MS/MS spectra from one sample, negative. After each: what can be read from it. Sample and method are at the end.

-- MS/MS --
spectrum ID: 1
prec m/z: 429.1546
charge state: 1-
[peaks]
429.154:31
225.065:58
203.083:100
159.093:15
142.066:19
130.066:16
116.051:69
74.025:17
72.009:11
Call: [2M+Na-2H]- of Tryptophan (C11H12N2O2); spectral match. c12ccccc1[nH]cc2CC(N)C(=O)O. CE 27.5.
Fragment ions: 429.154 precursor; 225.065 C11H10N2NaO2-; 203.083 C11H11N2O2-; 159.093 C10H11N2- from *C(N)Cc1c[nH]c2ccccc12; 142.066 C10H8N-; 130.066 C9H8N- from *Cc1c[nH]c2ccccc12; 116.051 C8H6N- from *c1c[nH]c2ccccc12; 74.025 C2H4NO2- glycinate; 72.009 C2H2NO2-

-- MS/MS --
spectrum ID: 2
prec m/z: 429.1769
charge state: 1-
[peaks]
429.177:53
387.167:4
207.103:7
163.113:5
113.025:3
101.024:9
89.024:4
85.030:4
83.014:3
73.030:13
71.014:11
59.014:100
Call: Likely formula C20H30O10 ([M-H]-, ion C20H29O10-). Likely class: Fatty Acyls. (p = 0.99). CE 27.5.
Structure candidates for C20H30O10 [M-H]-, most likely first: CC(=O)OCC1OC(OCCC=CCC2C(=O)CCC2CC(=O)O)C(O)C(O)C1O (in silico) 0.15; none of these 0.85
Fragment ions: 429.177 precursor; 387.167 C18H27O9-; 207.103 C12H15O3-; 163.113 C11H15O-; 101.024 C4H5O3-; 89.024 C3H5O3-; 73.030 C3H5O2-; 71.014 C3H3O2-; 59.014 C2H3O2-

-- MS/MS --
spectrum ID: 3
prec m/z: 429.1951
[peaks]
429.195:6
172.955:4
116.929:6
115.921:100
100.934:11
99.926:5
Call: No annotation. CE 27.5.

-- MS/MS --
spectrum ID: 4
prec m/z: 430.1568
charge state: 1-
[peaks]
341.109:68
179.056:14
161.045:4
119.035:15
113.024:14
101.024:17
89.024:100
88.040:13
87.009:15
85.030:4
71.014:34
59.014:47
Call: Ion formula C15H28NO13-; adduct and structure open. (p = 0.96). CE 27.5.
Fragment ions: 341.109 C12H21O11-; 179.056 C6H11O6-; 119.035 C4H7O4-; 113.024 C5H5O3-; 101.024 C4H5O3-; 89.024 C3H5O3-; 88.040 C3H6NO2-; 87.009 C3H3O3-; 85.030 C4H5O2-; 71.014 C3H3O2-; 59.014 C2H3O2-

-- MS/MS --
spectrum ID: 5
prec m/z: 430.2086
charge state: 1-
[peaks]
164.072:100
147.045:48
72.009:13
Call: Ion C20H32NO9-; neutral C20H33NO9, RDBE 5; structure open. CE 27.5.
Fragment ions: 164.072 C9H10NO2-; 147.045 C9H7O2-; 72.009 C2H2NO2-

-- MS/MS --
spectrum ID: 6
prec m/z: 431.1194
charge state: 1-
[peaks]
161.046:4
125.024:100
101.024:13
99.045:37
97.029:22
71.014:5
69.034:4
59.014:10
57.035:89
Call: Putatively Licoagroside B (C18H24O12, [M-H]-): Cc1occc(=O)c1OC1OC(COC(=O)CC(C)(O)CC(=O)O)C(O)C(O)C1O Regioisomers cannot be ruled out by MS2. CE 27.5.
Fragment ions: 161.046 C6H9O5-; 125.024 C6H5O3-; 101.024 C4H5O3-; 99.045 C5H7O2-; 97.029 C5H5O2-; 71.014 C3H3O2-; 69.034 C4H5O-; 59.014 C2H3O2-; 57.035 C3H5O-

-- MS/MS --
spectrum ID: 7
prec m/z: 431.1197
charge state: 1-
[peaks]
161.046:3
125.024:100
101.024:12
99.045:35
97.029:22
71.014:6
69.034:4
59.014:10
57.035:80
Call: Neutral formula C18H24O12 ([M-H]-); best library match Licoagroside B, SMILES Cc1occc(=O)c1OC1OC(COC(=O)CC(C)(O)CC(=O)O)C(O)C(O)C1O. Stereochemistry is not determined. Compound class: Saccharolipids. CE 27.5.
Fragment ions: 161.046 C6H9O5-; 125.024 C6H5O3-; 101.024 C4H5O3-; 99.045 C5H7O2-; 97.029 C5H5O2-; 71.014 C3H3O2-; 69.034 C4H5O-; 59.014 C2H3O2-; 57.035 C3H5O-

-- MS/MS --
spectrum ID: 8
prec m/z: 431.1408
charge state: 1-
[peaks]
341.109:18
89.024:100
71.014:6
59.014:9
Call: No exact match. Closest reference: Trehalose, OCC1OC(OC2OC(CO)C(O)C(O)C2O)C(O)C(O)C1O ([M+CH3COO]- 401.1301), shifted by +30.0106 (+CH2O). (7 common, 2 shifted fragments) Formula C13H24O12, [M+CH3COO]-. The link is tentative. CE 27.5.
Fragment ions: 341.109 C12H21O11-; 89.024 C3H5O3-; 71.014 C3H3O2-; 59.014 C2H3O2-

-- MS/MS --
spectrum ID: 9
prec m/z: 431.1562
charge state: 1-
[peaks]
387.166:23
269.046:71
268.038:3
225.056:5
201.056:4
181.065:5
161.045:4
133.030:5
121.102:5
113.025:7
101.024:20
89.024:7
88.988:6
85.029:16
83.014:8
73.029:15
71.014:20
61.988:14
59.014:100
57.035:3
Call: Ion formula C19H27O11-; adduct and structure open. (p = 0.97). CE 27.5.
Fragment ions: 387.166 C18H27O9-; 225.056 C14H9O3-; 201.056 C12H9O3-; 181.065 C13H9O-; 161.045 C6H9O5-; 133.030 C8H5O2-; 121.102 C9H13-; 113.025 C5H5O3-; 101.024 C4H5O3-; 89.024 C3H5O3-; 88.988 C2HO4-; 85.029 C4H5O2-; 83.014 C4H3O2-; 73.029 C3H5O2-; 71.014 C3H3O2-; 59.014 C2H3O2-

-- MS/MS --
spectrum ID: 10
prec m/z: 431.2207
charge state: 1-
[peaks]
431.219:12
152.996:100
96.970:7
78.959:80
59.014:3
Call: [M-H]- of LPA 18:3, C21H37O7P. (p = 0.97). CE 27.5.
Fragment ions: 431.219 precursor; 152.996 C3H6O5P-; 96.970 H2O4P-; 78.959 O3P-

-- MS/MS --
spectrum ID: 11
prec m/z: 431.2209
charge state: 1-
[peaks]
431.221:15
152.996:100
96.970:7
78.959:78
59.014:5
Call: [M-H]- of LPA 18:3, C21H37O7P. (p = 0.97). CE 27.5.
Fragment ions: 431.221 precursor; 152.996 C3H6O5P-; 96.970 H2O4P-; 78.959 O3P-; 59.014 C2H3O2-

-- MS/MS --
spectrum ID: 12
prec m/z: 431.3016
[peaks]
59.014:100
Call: Unassigned. CE 27.5.

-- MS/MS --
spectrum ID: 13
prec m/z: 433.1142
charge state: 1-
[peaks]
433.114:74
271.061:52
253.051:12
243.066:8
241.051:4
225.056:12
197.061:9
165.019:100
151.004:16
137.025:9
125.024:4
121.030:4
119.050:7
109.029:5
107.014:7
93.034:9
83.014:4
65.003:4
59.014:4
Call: Likely formula C21H22O10 ([M-H]-, ion C21H21O10-). (p = 1.00). CE 27.5.
Fragment ions: 433.114 precursor; 271.061 C15H11O5-; 253.051 C15H9O4-; 243.066 C14H11O4-; 225.056 C14H9O3-; 197.061 C13H9O2-; 165.019 C8H5O4-; 137.025 C7H5O3-; 125.024 C6H5O3-; 119.050 C8H7O-; 109.029 C6H5O2-; 93.034 C6H5O-

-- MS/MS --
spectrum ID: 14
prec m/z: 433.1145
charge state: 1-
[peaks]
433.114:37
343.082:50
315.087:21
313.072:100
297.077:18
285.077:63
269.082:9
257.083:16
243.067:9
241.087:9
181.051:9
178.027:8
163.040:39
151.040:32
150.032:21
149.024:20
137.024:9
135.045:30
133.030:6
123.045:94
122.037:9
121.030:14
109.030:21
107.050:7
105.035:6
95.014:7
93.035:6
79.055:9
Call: Likely formula C21H22O10 ([M-H]-, ion C21H21O10-). (p = 0.94). CE 27.5.
Fragment ions: 433.114 precursor; 343.082 C18H15O7-; 315.087 C17H15O6-; 313.072 C17H13O6-; 297.077 C17H13O5-; 285.077 C16H13O5-; 269.082 C16H13O4-; 243.067 C14H11O4-; 241.087 C15H13O3-; 181.051 C9H9O4-; 163.040 C9H7O3-; 151.040 C8H7O3-; 150.032 C8H6O3-•; 149.024 C8H5O3-; 137.024 C7H5O3-; 135.045 C8H7O2-; 133.030 C8H5O2-; 123.045 C7H7O2-; 121.030 C7H5O2-; 109.030 C6H5O2-; 107.050 C7H7O-; 105.035 C7H5O-; 95.014 C5H3O2-; 93.035 C6H5O-; 79.055 C6H7-

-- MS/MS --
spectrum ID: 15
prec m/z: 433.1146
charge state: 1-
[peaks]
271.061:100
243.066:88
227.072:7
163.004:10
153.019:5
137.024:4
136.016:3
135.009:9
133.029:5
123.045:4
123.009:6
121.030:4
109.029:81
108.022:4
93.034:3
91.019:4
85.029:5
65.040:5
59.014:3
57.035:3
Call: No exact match. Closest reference: Hovetrichoside C, O=C1c2c(OC3OC(CO)C(O)C(O)C3O)cc(O)cc2OC1(O)Cc1ccc(O)cc1 ([M-H]- 449.1089), shifted by -15.9949 (-O). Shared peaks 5, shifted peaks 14. So [M-H]- of C21H22O10. Treat the relationship as a lead only. CE 27.5.
Fragment ions: 271.061 C15H11O5-; 243.066 C14H11O4-; 153.019 C7H5O4-; 137.024 C7H5O3-; 133.029 C8H5O2-; 123.045 C7H7O2-; 121.030 C7H5O2-; 109.029 C6H5O2-; 93.034 C6H5O-; 65.040 C5H5-; 59.014 C2H3O2-; 57.035 C3H5O-

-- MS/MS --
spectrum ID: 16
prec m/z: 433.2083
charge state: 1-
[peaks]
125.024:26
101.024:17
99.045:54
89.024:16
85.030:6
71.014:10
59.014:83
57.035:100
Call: Ion formula C20H33O10-; adduct and structure open. (p = 1.00). CE 27.5.
Fragment ions: 125.024 C6H5O3-; 101.024 C4H5O3-; 99.045 C5H7O2-; 89.024 C3H5O3-; 85.030 C4H5O2-; 71.014 C3H3O2-; 59.014 C2H3O2-; 57.035 C3H5O-

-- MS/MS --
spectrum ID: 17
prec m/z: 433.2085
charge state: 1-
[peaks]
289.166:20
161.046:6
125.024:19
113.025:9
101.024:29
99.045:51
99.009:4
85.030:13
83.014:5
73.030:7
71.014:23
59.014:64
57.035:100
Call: Likely formula C20H34O10 ([M-H]-, ion C20H33O10-). (p = 0.98). CE 27.5.
Fragment ions: 289.166 C14H25O6-; 161.046 C6H9O5-; 125.024 C6H5O3-; 113.025 C5H5O3-; 101.024 C4H5O3-; 99.045 C5H7O2-; 85.030 C4H5O2-; 83.014 C4H3O2-; 73.030 C3H5O2-; 71.014 C3H3O2-; 59.014 C2H3O2-; 57.035 C3H5O-

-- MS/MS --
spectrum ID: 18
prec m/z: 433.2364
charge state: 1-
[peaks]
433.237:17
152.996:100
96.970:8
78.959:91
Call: Likely formula C21H39O7P ([M-H]-, ion C21H38O7P-). Likely class: Glycerophospholipids. (p = 1.00). CE 27.5.
Fragment ions: 433.237 precursor; 152.996 C3H6O5P-; 96.970 H2O4P-; 78.959 O3P-

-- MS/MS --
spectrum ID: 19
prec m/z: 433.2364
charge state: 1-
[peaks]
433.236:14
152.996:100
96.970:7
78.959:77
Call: Likely formula C21H39O7P ([M-H]-, ion C21H38O7P-). Likely class: Glycerophospholipids. (p = 1.00). CE 27.5.
Fragment ions: 433.236 precursor; 152.996 C3H6O5P-; 96.970 H2O4P-; 78.959 O3P-

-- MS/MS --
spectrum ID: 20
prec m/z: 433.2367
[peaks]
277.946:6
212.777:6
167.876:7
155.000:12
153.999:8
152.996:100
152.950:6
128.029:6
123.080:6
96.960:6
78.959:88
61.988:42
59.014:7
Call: Unknown. CE 27.5.

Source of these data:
Species named by the depositors: Glycine max
Instrument: Q Exactive
Study: Reference metabolome of Glycine max, several tissues, redundant spectra removed
